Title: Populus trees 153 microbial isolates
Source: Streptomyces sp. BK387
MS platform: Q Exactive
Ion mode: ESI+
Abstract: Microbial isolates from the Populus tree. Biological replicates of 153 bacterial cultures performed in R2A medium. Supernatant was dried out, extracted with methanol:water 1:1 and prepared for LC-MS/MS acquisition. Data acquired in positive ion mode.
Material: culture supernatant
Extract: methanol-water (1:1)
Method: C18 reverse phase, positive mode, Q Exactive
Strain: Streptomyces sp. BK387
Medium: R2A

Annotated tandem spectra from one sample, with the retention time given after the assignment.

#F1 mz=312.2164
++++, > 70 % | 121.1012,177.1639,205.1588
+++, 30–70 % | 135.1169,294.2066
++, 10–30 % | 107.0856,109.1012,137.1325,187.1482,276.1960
C17H30NO4+; most likely C17H29NO4 as [M+H]+. No structure assigned. Retention 5.02 min.
Fragment ions: 107.0856 C8H11+; 109.1012 C8H13+; 121.1012 C9H13+; 135.1169 C10H15+; 137.1325 C10H17+; 177.1639 C13H21+; 187.1482 C14H19+; 205.1588 C14H21O+; 276.1960 C17H26NO2+ loss of 2 H2O; 294.2066 C17H28NO3+ loss of H2O

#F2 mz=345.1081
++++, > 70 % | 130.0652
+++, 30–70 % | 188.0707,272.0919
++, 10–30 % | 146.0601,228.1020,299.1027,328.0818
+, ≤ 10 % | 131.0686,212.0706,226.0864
The ion is C17H17N2O6+. Retention 4.30 min.
Fragment ions: 130.0652 C9H8N+; 146.0601 C9H8NO+; 188.0707 C11H10NO2+; 212.0706 C13H10NO2+; 226.0864 C14H12NO2+; 228.1020 C14H14NO2+; 272.0919 C15H14NO4+ loss of C2H3NO2; 299.1027 C16H15N2O4+ loss of CH2O2; 328.0818 C17H14NO6+ loss of NH3

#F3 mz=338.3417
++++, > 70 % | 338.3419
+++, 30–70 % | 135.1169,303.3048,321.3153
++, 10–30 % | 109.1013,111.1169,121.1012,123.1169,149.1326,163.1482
C22H44NO+; most likely C22H43NO as [M+H]+. No structure assigned. Likely class: Fatty Acyls. Retention 8.87 min.
Fragment ions: 109.1013 C8H13+; 111.1169 C8H15+; 121.1012 C9H13+; 123.1169 C9H15+; 135.1169 C10H15+; 149.1326 C11H17+; 163.1482 C12H19+; 303.3048 C22H39+ loss of H2O + NH3; 321.3153 C22H41O+ loss of NH3; 338.3419 C22H44NO+ precursor

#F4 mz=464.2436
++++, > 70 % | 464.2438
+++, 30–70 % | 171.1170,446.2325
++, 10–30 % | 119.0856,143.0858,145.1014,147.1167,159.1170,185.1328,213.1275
The ion is C28H34NO5+. Retention 5.01 min.
Fragment ions: 119.0856 C9H11+; 143.0858 C11H11+; 145.1014 C11H13+; 147.1167 C11H15+; 159.1170 C12H15+; 171.1170 C13H15+; 185.1328 C14H17+; 213.1275 C15H17O+; 446.2325 C28H32NO4+ loss of H2O; 464.2438 C28H34NO5+ precursor

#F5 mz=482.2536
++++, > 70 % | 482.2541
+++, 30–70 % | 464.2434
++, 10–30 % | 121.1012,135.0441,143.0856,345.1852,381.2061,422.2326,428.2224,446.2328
Ion formula probably C28H36NO6+. Retention 4.74 min.
Fragment ions: 121.1012 C9H13+; 135.0441 C8H7O2+; 143.0856 C11H11+; 345.1852 C24H25O2+; 381.2061 C24H29O4+; 422.2326 C26H32NO4+ loss of C2H4O2; 428.2224 C28H30NO3+ loss of 3 H2O; 446.2328 C28H32NO4+ loss of 2 H2O; 464.2434 C28H34NO5+ loss of H2O; 482.2541 C28H36NO6+ precursor

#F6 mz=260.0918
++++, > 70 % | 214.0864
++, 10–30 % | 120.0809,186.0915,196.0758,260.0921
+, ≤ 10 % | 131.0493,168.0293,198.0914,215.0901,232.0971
The ion is C14H14NO4+. Likely class: Carboxylic acids and derivatives. Retention 4.28 min.
Fragment ions: 120.0809 C8H10N+; 131.0493 C9H7O+; 168.0293 C7H6NO4+ loss of C7H8; 186.0915 C12H12NO+ loss of C2H2O3; 196.0758 C13H10NO+ loss of CH2O2 + H2O; 198.0914 C13H12NO+ loss of CH2O3; 214.0864 C13H12NO2+ loss of CH2O2; 232.0971 C13H14NO3+ loss of CO; 260.0921 C14H14NO4+ precursor

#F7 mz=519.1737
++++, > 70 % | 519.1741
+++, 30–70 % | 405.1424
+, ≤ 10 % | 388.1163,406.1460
C26H28N2NaO8+; most likely C26H28N2O8 as [M+Na]+. No structure assigned. Retention 4.46 min.
Fragment ions: 388.1163 C21H19NNaO5+; 405.1424 C21H22N2NaO5+; 519.1741 C26H28N2NaO8+ precursor

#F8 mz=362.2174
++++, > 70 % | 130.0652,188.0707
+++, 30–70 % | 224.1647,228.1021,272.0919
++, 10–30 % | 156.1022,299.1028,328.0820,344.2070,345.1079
C17H32NO7+; most likely C17H31NO7 as [M+H]+. No structure assigned. Retention 4.38 min.
Fragment ions: 130.0652 C9H8N+; 156.1022 C8H14NO2+; 188.0707 C11H10NO2+; 224.1647 C13H22NO2+; 344.2070 C17H30NO6+ loss of H2O

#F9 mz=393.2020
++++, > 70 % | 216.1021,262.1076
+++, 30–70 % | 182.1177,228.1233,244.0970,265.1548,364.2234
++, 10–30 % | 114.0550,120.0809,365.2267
C20H29N2O6+; most likely C20H28N2O6 as [M+H]+. No structure assigned. Likely class: Carboxylic acids and derivatives. Retention 4.30 min.
Fragment ions: 114.0550 C5H8NO2+; 120.0809 C8H10N+; 182.1177 C10H16NO2+; 216.1021 C13H14NO2+; 228.1233 C11H18NO4+; 244.0970 C14H14NO3+; 262.1076 C14H16NO4+; 265.1548 C14H21N2O3+

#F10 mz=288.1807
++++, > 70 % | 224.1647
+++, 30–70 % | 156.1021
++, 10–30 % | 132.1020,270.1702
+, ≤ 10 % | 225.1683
C14H26NO5+; most likely C14H25NO5 as [M+H]+. No structure assigned. Likely class: Carboxylic acids and derivatives. Retention 4.60 min.
Fragment ions: 132.1020 C6H14NO2+; 156.1021 C8H14NO2+; 224.1647 C13H22NO2+ loss of CH2O2 + H2O; 270.1702 C14H24NO4+ loss of H2O

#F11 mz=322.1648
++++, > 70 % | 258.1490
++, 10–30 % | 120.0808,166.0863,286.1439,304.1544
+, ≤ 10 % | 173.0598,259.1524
C17H24NO5+; most likely C17H23NO5 as [M+H]+. No structure assigned. Likely class: Carboxylic acids and derivatives. Retention 4.77 min.
Fragment ions: 120.0808 C8H10N+; 166.0863 C9H12NO2+; 173.0598 C11H9O2+; 258.1490 C16H20NO2+ loss of CH2O2 + H2O; 286.1439 C17H20NO3+ loss of 2 H2O; 304.1544 C17H22NO4+ loss of H2O

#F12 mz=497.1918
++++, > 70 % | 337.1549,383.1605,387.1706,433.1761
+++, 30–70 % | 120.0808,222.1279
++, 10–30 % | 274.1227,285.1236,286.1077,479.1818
C26H29N2O8+; most likely C26H28N2O8 as [M+H]+. No structure assigned. Likely class: Carboxylic acids and derivatives. Retention 4.51 min.
Fragment ions: 120.0808 C8H10N+; 222.1279 C16H16N+; 274.1227 C19H16NO+; 285.1236 C16H17N2O3+; 286.1077 C16H16NO4+; 337.1549 C20H21N2O3+; 383.1605 C21H23N2O5+; 387.1706 C24H23N2O3+; 433.1761 C25H25N2O5+ loss of CH2O2 + H2O; 479.1818 C26H27N2O7+ loss of H2O

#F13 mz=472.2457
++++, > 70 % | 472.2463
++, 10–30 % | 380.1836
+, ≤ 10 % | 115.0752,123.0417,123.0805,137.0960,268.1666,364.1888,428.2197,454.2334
The ion is C28H35NNaO4+. Another ion of the same compound would help confirm this. Retention 5.91 min.
Fragment ions: 115.0752 C6H11O2+; 123.0417 C5H8NaO2+; 123.0805 C8H11O+; 137.0960 C9H13O+; 268.1666 C16H23NNaO+; 364.1888 C21H27NNaO3+; 380.1836 C21H27NNaO4+ loss of C7H8; 428.2197 C26H31NNaO3+ loss of C2H4O; 472.2463 C28H35NNaO4+ precursor

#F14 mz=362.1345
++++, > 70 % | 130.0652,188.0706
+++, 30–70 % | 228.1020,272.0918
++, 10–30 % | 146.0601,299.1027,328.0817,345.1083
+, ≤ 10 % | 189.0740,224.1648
The ion is C17H20N3O6+. Retention 4.29 min.
Fragment ions: 130.0652 C9H8N+; 146.0601 C9H8NO+; 188.0706 C11H10NO2+; 228.1020 C14H14NO2+; 272.0918 C15H14NO4+ loss of C2H6N2O2; 299.1027 C16H15N2O4+ loss of CH5NO2; 345.1083 C17H17N2O6+ loss of NH3

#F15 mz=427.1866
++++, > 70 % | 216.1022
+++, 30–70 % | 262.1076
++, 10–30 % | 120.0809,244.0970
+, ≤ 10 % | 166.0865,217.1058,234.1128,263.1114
C23H27N2O6+; most likely C23H26N2O6 as [M+H]+. No structure assigned. Likely class: Carboxylic acids and derivatives. Retention 4.49 min.
Structure candidates for C23H26N2O6 [M+H]+, most likely first: O=C(CCCC(=O)NC(Cc1ccccc1)C(=O)O)NC(Cc1ccccc1)C(=O)O (in silico), p=12%; not listed, p=88%
Fragment ions: 120.0809 C8H10N+; 166.0865 C9H12NO2+; 216.1022 C13H14NO2+; 234.1128 C13H16NO3+; 244.0970 C14H14NO3+; 262.1076 C14H16NO4+

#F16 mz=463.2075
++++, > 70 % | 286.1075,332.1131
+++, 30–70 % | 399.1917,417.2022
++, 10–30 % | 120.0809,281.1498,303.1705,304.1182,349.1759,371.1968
C23H31N2O8+; most likely C23H30N2O8 as [M+H]+. No structure assigned. Likely class: Carboxylic acids and derivatives. Retention 4.32 min.
Fragment ions: 120.0809 C8H10N+; 281.1498 C14H21N2O4+; 286.1075 C16H16NO4+; 303.1705 C17H23N2O3+; 304.1182 C16H18NO5+; 332.1131 C17H18NO6+; 349.1759 C18H25N2O5+; 371.1968 C21H27N2O4+ loss of C2H4O4; 399.1917 C22H27N2O5+ loss of CH2O2 + H2O; 417.2022 C22H29N2O6+ loss of CH2O2

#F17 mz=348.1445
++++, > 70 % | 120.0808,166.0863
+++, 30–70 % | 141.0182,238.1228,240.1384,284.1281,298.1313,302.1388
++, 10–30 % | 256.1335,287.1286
C18H22NO6+; most likely C18H21NO6 as [M+H]+. No structure assigned. Likely class: Carboxylic acids and derivatives. Retention 5.65 min.
Fragment ions: 120.0808 C8H10N+; 141.0182 C6H5O4+; 166.0863 C9H12NO2+; 238.1228 C16H16NO+; 240.1384 C16H18NO+; 256.1335 C16H18NO2+ loss of C2H4O4; 284.1281 C17H18NO3+ loss of CH2O2 + H2O; 287.1286 C17H19O4+ loss of CH3NO2; 302.1388 C17H20NO4+ loss of CH2O2

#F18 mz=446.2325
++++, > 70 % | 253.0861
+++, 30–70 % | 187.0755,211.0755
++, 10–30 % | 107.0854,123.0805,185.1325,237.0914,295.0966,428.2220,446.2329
Ion formula probably C28H32NO4+. Retention 6.26 min.
Fragment ions: 107.0854 C8H11+; 123.0805 C8H11O+; 185.1325 C14H17+; 187.0755 C12H11O2+; 211.0755 C14H11O2+; 237.0914 C16H13O2+; 253.0861 C16H13O3+; 295.0966 C18H15O4+; 428.2220 C28H30NO3+ loss of H2O; 446.2329 C28H32NO4+ precursor
